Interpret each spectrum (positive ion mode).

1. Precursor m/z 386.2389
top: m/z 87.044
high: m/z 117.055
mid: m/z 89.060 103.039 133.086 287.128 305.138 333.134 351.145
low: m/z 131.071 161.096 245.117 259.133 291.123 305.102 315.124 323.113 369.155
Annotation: Ion C16H36NO9+, likely [M+NH4]+ of C16H32O9; structure open. Confidence 0.94. Eluted at 4.3 min.
Peak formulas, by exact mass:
87.044 C4H7O2+
89.060 C4H9O2+
103.039 C4H7O3+
117.055 C5H9O3+
133.086 C6H13O3+

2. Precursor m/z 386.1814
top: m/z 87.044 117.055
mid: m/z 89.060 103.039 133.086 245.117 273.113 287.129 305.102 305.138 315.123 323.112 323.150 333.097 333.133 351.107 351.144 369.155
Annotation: Ion C18H28NO8+, likely [M+NH4]+ of C18H24O8; structure open. Confidence 0.94. Eluted at 4.4 min.
Peak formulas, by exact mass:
87.044 C4H7O2+
89.060 C4H9O2+
103.039 C4H7O3+
117.055 C5H9O3+
133.086 C6H13O3+
245.117 C15H17O3+ (C3H11NO5 lost)
287.129 C17H19O4+ (CH9NO4 lost)
305.102 C16H17O6+ (C2H11NO2 lost)
305.138 C17H21O5+ (CH7NO3 lost)
315.123 C18H19O5+ (H9NO3 lost)
323.112 C16H19O7+ (C2H9NO lost)
323.150 C17H23O6+ (CH5NO2 lost)
333.133 C18H21O6+ (2 H2O + NH3 lost)
351.144 C18H23O7+ (H2O + NH3 lost)
369.155 C18H25O8+ (NH3 lost)

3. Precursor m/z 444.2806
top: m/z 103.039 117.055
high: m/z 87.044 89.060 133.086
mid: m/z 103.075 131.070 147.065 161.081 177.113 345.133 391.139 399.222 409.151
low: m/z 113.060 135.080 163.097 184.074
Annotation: Ion C19H42NO10+, likely [M+NH4]+ of C19H38O10; structure open. Confidence 0.92. Eluted at 4.4 min.
Peak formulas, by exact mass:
87.044 C4H7O2+
89.060 C4H9O2+
103.039 C4H7O3+
103.075 C5H11O2+
113.060 C6H9O2+
117.055 C5H9O3+
131.070 C6H11O3+
133.086 C6H13O3+
135.080 C9H11O+
147.065 C6H11O4+
161.081 C7H13O4+
163.097 C7H15O4+
177.113 C8H17O4+
399.222 C17H35O10+ (C2H7N lost)

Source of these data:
Source given for the study: environmental samples
Instrument: Q Exactive
Preparation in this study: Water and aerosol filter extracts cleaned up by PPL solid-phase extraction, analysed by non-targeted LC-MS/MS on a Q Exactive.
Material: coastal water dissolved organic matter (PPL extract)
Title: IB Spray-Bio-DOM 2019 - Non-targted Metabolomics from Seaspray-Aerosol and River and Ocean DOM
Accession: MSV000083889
